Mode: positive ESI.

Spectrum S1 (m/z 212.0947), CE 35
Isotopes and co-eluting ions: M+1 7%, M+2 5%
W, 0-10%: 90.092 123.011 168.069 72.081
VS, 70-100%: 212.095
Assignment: Composition C7H18NO4S+; not identified further. Retention 371 s.
Peaks:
  72.081 = C4H10N+ (C3H8O4S lost)
  90.092 = C4H12NO+ (C3H6O3S lost)
  123.011 = C3H7O3S+ (C4H11NO lost)
  168.069 = C5H14NO3S+ (C2H4O lost)
  212.095 = C7H18NO4S+ precursor
Candidates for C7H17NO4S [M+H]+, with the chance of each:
  0.30 C[N+](C)(CCO)CCCS(=O)(=O)[O-]
  0.70 none of these

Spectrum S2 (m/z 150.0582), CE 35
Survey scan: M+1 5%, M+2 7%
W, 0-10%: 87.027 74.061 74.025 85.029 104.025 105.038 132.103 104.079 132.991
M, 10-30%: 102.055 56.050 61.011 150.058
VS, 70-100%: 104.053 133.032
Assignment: Level 2: Methionine | C5H11NO2S | [M+H]+ | CSCCC(N)C(=O)O. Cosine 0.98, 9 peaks. Retention 326 s.
Peaks:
  56.050 = C3H6N+ (C2H6O2S lost)
  61.011 = C2H5S+ (C3H7NO2 lost)
  74.025 = C2H4NO2+ (C3H8S lost)
  74.061 = C3H8NO+ (C2H4OS lost)
  85.029 = C4H5O2+ (CH7NS lost)
  87.027 = C4H7S+ (CH5NO2 lost)
  102.055 = C4H8NO2+ (CH4S lost)
  104.053 = C4H10NS+ (CH2O2 lost)
  133.032 = C5H9O2S+ (NH3 lost)
  150.058 = C5H12NO2S+ precursor

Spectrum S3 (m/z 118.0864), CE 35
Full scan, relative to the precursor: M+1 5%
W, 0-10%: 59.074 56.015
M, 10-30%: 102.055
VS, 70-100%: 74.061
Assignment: Composition C5H12NO2+; not identified further. Retention 317 s.
Peaks:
  74.061 = C3H8NO+ (C2H4O lost)
  102.055 = C4H8NO2+ (CH4 lost)

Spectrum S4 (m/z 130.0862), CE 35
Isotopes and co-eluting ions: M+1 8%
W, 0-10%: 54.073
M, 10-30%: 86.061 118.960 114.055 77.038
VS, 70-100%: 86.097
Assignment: Composition C6H12NO2+; not identified further. Retention 352 s.
Peaks:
  86.061 = C4H8NO+ (C2H4O lost)
  86.097 = C5H12N+ (CO2 lost)
  114.055 = C5H8NO2+ (CH4 lost)

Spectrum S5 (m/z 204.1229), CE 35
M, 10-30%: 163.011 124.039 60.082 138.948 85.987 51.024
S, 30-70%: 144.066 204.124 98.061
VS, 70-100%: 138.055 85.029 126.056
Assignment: Composition C9H18NO4+; not identified further. Retention 345 s.
Peaks:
  60.082 = C3H10N+ (C6H8O4 lost)
  85.029 = C4H5O2+ (C5H13NO2 lost)
  85.987 = C2NO3+ (C7H18O lost)
  98.061 = C5H8NO+ (C4H10O3 lost)
  124.039 = C6H6NO2+ (C3H12O2 lost)
  126.056 = C6H8NO2+ (C3H10O2 lost)
  138.055 = C7H8NO2+ (C2H10O2 lost)
  144.066 = C6H10NO3+ (C3H8O lost)
  204.124 = C9H18NO4+ precursor

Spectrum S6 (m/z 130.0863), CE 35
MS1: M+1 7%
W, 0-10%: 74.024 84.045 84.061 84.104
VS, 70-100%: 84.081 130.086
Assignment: Likely formula C6H11NO2 ([M+H]+, ion C6H12NO2+). Retention 329 s.
Peaks:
  74.024 = C2H4NO2+ (C4H8 lost)
  84.081 = C5H10N+ (CH2O2 lost)
  130.086 = C6H12NO2+ precursor
Candidates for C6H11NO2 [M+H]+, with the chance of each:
  0.31 Pipecolic acid, O=C(O)C1CCCCN1
  0.69 none of these

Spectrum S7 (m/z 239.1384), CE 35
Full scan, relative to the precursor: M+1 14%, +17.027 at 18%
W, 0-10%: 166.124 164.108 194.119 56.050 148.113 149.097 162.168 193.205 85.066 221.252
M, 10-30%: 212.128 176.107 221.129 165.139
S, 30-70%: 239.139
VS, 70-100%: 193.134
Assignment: Composition C12H19N2O3+; not identified further. Class: Carboxylic acids and derivatives. Retention 361 s.
Peaks:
  56.050 = C3H6N+ (C9H13NO3 lost)
  148.113 = C10H14N+ (C2H5NO3 lost)
  164.108 = C10H14NO+ (C2H5NO2 lost)
  165.139 = C10H17N2+ (C2H2O3 lost)
  166.124 = C10H16NO+ (C2H3NO2 lost)
  176.107 = C11H14NO+ (CH5NO2 lost)
  193.134 = C11H17N2O+ (CH2O2 lost)
  194.119 = C11H16NO2+ (CH3NO lost)
  212.128 = C11H18NO3+ (HCN lost)
  221.129 = C12H17N2O2+ (H2O lost)
  239.139 = C12H19N2O3+ precursor
Candidates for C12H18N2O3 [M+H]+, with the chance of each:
  0.04 O=C(O)C1C2CNCC(C2)C2CCCC(=O)N21
  0.04 2-amino-6-(2-formyl-5-methylpyrrol-1-yl)hexanoic acid, Cc1ccc(C=O)n1CCCCC(N)C(=O)O (in silico)
  0.03 O=C(O)C1CC2(CN1)CC1(CCCC1)NC2=O
  0.89 none of these

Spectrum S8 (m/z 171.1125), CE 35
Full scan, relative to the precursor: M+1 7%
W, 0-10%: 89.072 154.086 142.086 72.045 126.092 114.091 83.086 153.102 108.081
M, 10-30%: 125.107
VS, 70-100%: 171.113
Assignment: Composition C8H15N2O2+; not identified further. Retention 381 s.
Peaks:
  72.045 = C3H6NO+ (C5H9NO lost)
  83.086 = C6H11+ (C2H4N2O2 lost)
  89.072 = C3H9N2O+ (C5H6O lost)
  108.081 = C7H10N+ (CH5NO2 lost)
  114.091 = C6H12NO+ (C2H3NO lost)
  125.107 = C7H13N2+ (CH2O2 lost)
  126.092 = C7H12NO+ (CH3NO lost)
  142.086 = C7H12NO2+ (CH3N lost)
  153.102 = C8H13N2O+ (H2O lost)
  154.086 = C8H12NO2+ (NH3 lost)
  171.113 = C8H15N2O2+ precursor
Candidates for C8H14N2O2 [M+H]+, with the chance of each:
  0.10 1,5-diazecane-2,6-dione, O=C1CCCCNC(=O)CCN1
  0.90 none of these

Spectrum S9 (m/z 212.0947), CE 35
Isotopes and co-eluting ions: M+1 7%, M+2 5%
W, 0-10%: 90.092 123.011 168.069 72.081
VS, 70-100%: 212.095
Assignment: Composition C7H18NO4S+; not identified further. Retention 323 s.
Peaks:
  72.081 = C4H10N+ (C3H8O4S lost)
  90.092 = C4H12NO+ (C3H6O3S lost)
  123.011 = C3H7O3S+ (C4H11NO lost)
  168.069 = C5H14NO3S+ (C2H4O lost)
  212.095 = C7H18NO4S+ precursor
Candidates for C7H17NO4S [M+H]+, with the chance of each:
  0.30 C[N+](C)(CCO)CCCS(=O)(=O)[O-]
  0.70 none of these

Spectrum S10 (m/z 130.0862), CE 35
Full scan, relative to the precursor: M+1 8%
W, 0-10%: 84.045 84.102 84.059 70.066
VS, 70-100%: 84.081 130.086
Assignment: Likely formula C6H11NO2 ([M+H]+, ion C6H12NO2+). Class: Carboxylic acids and derivatives. Retention 351 s.
Peaks:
  84.045 = C4H6NO+ (C2H6O lost)
  84.081 = C5H10N+ (CH2O2 lost)
  130.086 = C6H12NO2+ precursor
Candidates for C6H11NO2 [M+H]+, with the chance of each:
  0.31 Pipecolic acid, O=C(O)C1CCCCN1
  0.69 none of these

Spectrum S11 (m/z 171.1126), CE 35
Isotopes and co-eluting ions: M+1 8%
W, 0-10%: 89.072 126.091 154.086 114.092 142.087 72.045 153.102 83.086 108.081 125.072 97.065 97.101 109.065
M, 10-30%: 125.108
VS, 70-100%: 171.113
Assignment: Composition C8H15N2O2+; not identified further. Retention 333 s.
Peaks:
  72.045 = C3H6NO+ (C5H9NO lost)
  83.086 = C6H11+ (C2H4N2O2 lost)
  89.072 = C3H9N2O+ (C5H6O lost)
  108.081 = C7H10N+ (CH5NO2 lost)
  114.092 = C6H12NO+ (C2H3NO lost)
  125.108 = C7H13N2+ (CH2O2 lost)
  126.091 = C7H12NO+ (CH3NO lost)
  142.087 = C7H12NO2+ (CH3N lost)
  153.102 = C8H13N2O+ (H2O lost)
  154.086 = C8H12NO2+ (NH3 lost)
  171.113 = C8H15N2O2+ precursor
Candidates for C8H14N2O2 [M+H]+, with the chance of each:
  0.10 1,5-diazecane-2,6-dione, O=C1CCCCNC(=O)CCN1
  0.90 none of these

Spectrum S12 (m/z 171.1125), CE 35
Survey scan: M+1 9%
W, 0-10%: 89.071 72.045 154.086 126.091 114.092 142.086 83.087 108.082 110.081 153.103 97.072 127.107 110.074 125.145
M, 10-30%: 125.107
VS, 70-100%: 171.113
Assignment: Composition C8H15N2O2+; not identified further. Retention 358 s.
Peaks:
  72.045 = C3H6NO+ (C5H9NO lost)
  83.087 = C6H11+ (C2H4N2O2 lost)
  89.071 = C3H9N2O+ (C5H6O lost)
  108.082 = C7H10N+ (CH5NO2 lost)
  114.092 = C6H12NO+ (C2H3NO lost)
  125.107 = C7H13N2+ (CH2O2 lost)
  126.091 = C7H12NO+ (CH3NO lost)
  142.086 = C7H12NO2+ (CH3N lost)
  153.103 = C8H13N2O+ (H2O lost)
  154.086 = C8H12NO2+ (NH3 lost)
  171.113 = C8H15N2O2+ precursor
Candidates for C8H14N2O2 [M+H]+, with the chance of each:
  0.10 1,5-diazecane-2,6-dione, O=C1CCCCNC(=O)CCN1
  0.90 none of these

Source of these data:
Organism: Mus musculus
Acquired on: Thermo Q Exactive Orbitrap
Material: fetal brain
Treatment: 13C-glucose infusion of dam for 3 hours
Health: normal pregnancy (euglycemic)
Genotype: wild type dam
Time: embryonic day 10
This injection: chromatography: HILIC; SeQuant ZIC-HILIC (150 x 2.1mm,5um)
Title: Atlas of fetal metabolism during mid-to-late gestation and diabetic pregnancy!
